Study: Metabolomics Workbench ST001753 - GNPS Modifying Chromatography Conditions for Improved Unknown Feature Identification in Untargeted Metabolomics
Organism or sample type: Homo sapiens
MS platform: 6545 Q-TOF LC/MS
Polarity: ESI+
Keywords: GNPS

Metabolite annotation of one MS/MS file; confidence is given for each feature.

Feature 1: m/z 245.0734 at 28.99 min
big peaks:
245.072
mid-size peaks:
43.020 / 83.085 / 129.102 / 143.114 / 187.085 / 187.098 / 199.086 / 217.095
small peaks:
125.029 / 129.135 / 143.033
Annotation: Unassigned.

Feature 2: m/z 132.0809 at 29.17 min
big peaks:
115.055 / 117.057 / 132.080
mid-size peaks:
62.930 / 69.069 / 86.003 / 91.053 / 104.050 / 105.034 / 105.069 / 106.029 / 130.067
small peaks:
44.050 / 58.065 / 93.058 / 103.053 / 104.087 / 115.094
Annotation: The ion is C9H10N+.
Assigned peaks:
  44.050: C2H6N+ loss of C7H4
  91.053: C7H7+ loss of C2H3N
  103.053: C8H7+ loss of CH3N
  104.050: C7H6N+ loss of C2H4
  105.069: C8H9+ loss of HCN
  115.055: C9H7+ loss of NH3
  132.080: C9H10N+ (precursor)

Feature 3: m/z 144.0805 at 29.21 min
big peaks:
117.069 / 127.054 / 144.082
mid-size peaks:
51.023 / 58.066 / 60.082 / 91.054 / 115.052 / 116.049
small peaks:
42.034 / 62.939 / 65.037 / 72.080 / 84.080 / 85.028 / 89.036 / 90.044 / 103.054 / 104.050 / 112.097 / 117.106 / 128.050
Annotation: The ion is C10H10N+.
Assigned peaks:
  51.023: C4H3+ loss of C6H7N
  91.054: C7H7+ loss of C3H3N
  103.054: C8H7+ loss of C2H3N
  104.050: C7H6N+ loss of C3H4
  116.049: C8H6N+ loss of C2H4
  117.069: C9H9+ loss of HCN
  127.054: C10H7+ loss of NH3
  144.082: C10H10N+ (precursor)

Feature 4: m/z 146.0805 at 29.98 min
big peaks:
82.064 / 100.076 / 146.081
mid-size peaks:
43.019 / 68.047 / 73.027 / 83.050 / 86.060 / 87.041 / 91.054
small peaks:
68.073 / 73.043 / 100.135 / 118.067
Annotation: Ion C6H12NO3+, likely [M+H]+ of C6H11NO3; structure open. Likely class: Carboxylic acids and derivatives.
Assigned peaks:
  43.019: C2H3O+
  73.027: C3H5O2+ loss of C3H7NO
  82.064: C5H8N+ loss of CH2O2 + H2O
  83.050: C5H7O+ loss of CH5NO2
  86.060: C4H8NO+ loss of C2H4O2
  100.076: C5H10NO+ loss of CH2O2
  146.081: C6H12NO3+ (precursor)

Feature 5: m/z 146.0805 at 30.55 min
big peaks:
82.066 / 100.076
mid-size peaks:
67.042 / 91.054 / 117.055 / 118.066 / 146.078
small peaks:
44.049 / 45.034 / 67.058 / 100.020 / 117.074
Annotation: Ion C6H12NO3+, likely [M+H]+ of C6H11NO3; structure open. Likely class: Carboxylic acids and derivatives.
Assigned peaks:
  82.066: C5H8N+ loss of CH2O2 + H2O
  100.076: C5H10NO+ loss of CH2O2
  117.055: C5H9O3+ loss of CH3N

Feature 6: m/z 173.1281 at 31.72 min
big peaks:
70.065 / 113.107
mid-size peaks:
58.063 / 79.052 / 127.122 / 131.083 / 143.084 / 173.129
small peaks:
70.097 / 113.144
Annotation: Ion C8H17N2O2+, likely [M+H]+ of C8H16N2O2; structure open.
Assigned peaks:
  70.065: C4H8N+
  113.107: C6H13N2+ loss of C2H4O2
  127.122: C7H15N2+ loss of CH2O2
  173.129: C8H17N2O2+ (precursor)
Chance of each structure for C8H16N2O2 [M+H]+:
  2-(1,4-dimethylpiperazin-2-yl)acetic acid, CN1CCN(C)C(CC(=O)O)C1, p=41%
  other, p=59%

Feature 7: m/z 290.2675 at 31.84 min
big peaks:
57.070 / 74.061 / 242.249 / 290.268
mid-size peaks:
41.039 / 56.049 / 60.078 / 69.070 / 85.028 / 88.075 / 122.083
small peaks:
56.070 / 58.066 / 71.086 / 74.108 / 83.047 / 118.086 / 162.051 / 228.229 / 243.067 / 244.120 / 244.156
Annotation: The ion is C16H36NO3+.
Assigned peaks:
  41.039: C3H5+
  56.049: C3H6N+
  57.070: C4H9+
  58.066: C3H8N+
  69.070: C5H9+
  74.061: C3H8NO+
  85.028: C4H5O2+
  88.075: C4H10NO+
  118.086: C5H12NO2+
  122.083: C4H12NO3+
  242.249: C15H32NO+ loss of CH4O2
  290.268: C16H36NO3+ (precursor)
Chance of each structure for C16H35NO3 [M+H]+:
  N,N-bis(2-hydroxyethyl)dodecan-1-amine oxide, CCCCCCCCCCCC[N+]([O-])(CCO)CCO, p=52%
  other, p=48%

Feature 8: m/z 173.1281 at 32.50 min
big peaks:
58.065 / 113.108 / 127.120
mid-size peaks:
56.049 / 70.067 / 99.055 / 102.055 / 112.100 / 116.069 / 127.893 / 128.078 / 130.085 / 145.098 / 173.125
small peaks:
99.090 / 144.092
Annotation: Ion C8H17N2O2+, likely [M+H]+ of C8H16N2O2; structure open.
Assigned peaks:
  56.049: C3H6N+
  58.065: C3H8N+
  99.055: C4H7N2O+ loss of C4H10O
  102.055: C4H8NO2+ loss of C4H9N
  113.108: C6H13N2+ loss of C2H4O2
  116.069: C5H10NO2+ loss of C3H7N
  145.098: C6H13N2O2+ loss of C2H4
Chance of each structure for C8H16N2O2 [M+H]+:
  2-(1,4-dimethylpiperazin-2-yl)acetic acid, CN1CCN(C)C(CC(=O)O)C1, p=41%
  other, p=59%

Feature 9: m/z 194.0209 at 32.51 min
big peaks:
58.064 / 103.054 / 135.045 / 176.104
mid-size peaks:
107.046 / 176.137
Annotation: No annotation.

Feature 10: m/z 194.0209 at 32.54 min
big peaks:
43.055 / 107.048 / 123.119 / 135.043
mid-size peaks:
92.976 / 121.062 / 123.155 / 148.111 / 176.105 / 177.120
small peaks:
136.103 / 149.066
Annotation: No confident match or formula.

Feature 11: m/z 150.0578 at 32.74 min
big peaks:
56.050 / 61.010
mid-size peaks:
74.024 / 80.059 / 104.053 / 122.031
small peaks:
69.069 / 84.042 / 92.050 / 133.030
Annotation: C5H11NO2S, seen as [M+H]+. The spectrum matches Methionine, CSCCC(N)C(=O)O (MSI level 2). Regioisomers cannot be ruled out by MS2.
Assigned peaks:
  56.050: C3H6N+ loss of C2H6O2S
  61.010: C2H5S+ loss of C3H7NO2
  74.024: C2H4NO2+ loss of C3H8S
  104.053: C4H10NS+ loss of CH2O2
  133.030: C5H9O2S+ loss of NH3

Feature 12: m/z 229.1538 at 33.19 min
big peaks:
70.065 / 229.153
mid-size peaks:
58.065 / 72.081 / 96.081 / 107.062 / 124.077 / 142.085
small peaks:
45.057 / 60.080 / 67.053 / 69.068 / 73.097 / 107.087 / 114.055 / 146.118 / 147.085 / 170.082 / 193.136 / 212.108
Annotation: The ion is C11H21N2O3+. Likely class: Carboxylic acids and derivatives.
Assigned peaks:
  58.065: C3H8N+
  60.080: C3H10N+
  67.053: C5H7+
  69.068: C5H9+
  70.065: C4H8N+
  72.081: C4H10N+
  96.081: C6H10N+
  107.087: C8H11+
  114.055: C5H8NO2+
  124.077: C7H10NO+
  142.085: C7H12NO2+ loss of C4H9NO
  146.118: C7H16NO2+ loss of C4H5NO
  170.082: C8H12NO3+ loss of C3H9N
  229.153: C11H21N2O3+ (precursor)
Chance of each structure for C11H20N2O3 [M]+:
  Tmap, CC(C(=O)N1CCCC1C(=O)[O-])[N+](C)(C)C, p=30%
  other, p=70%

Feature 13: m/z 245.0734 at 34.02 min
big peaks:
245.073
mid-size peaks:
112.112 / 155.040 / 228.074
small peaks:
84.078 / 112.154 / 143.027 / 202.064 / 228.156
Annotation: Unknown.

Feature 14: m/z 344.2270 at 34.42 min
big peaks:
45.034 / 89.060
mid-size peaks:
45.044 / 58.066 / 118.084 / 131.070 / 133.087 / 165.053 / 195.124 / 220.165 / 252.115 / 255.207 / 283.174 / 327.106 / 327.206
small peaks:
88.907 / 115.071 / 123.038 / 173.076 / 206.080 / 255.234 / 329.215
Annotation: [M+NH4]+ of C14H30O8: heptaethylene glycol, OCCOCCOCCOCCOCCOCCOCCO.
Assigned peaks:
  45.034: C2H5O+
  89.060: C4H9O2+ (*CCOCCO)
  131.070: C6H11O3+
  133.087: C6H13O3+ (*CCOCCOCCO)
  165.053: C9H9O3+
  195.124: C8H19O5+ (*OCCOCCOCCOCCO)
  283.174: C12H27O7+ (*OCCOCCOCCOCCOCCOCCO)
Chance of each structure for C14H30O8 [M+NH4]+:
  heptaethylene glycol, OCCOCCOCCOCCOCCOCCOCCO, p=92%
  other, p=8%

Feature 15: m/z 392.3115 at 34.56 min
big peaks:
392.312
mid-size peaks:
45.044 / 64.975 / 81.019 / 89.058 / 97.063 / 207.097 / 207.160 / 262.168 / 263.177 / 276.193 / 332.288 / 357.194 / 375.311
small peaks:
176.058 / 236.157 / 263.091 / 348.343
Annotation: Unassigned.

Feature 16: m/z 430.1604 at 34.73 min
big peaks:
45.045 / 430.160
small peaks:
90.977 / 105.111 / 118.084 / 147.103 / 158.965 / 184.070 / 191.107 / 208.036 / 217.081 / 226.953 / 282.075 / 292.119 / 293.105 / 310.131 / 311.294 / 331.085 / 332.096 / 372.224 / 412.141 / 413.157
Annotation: No confident match or formula.

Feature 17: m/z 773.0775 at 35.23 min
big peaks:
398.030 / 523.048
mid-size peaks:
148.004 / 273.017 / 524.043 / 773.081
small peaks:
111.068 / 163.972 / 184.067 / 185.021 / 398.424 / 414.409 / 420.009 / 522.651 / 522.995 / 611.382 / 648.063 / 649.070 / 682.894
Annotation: No annotation.

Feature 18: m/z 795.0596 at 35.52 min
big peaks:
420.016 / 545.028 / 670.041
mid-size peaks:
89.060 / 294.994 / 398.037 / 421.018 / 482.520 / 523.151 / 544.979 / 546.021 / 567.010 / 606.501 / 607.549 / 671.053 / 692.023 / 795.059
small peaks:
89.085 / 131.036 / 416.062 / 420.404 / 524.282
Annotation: Unknown.

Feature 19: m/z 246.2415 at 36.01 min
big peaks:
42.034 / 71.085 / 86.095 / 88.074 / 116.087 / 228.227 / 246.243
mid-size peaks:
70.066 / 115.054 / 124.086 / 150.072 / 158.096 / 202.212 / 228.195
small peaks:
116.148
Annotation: The ion is C14H32NO2+.
Assigned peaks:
  42.034: C2H4N+
  70.066: C4H8N+
  71.085: C5H11+
  86.095: C5H12N+
  88.074: C4H10NO+
  246.243: C14H32NO2+ (precursor)
Chance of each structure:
  Myristic acid, CCCCCCCCCCCCCC(=O)O as [M+NH4]+, p=30%
  2-[decyl(2-hydroxyethyl)amino]ethanol, CCCCCCCCCCN(CCO)CCO as [M+H]+, p=30%
  other, p=40%

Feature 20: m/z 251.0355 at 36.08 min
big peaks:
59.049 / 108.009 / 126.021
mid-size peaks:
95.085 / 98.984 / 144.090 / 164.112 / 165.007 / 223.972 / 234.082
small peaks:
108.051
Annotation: Not annotated.
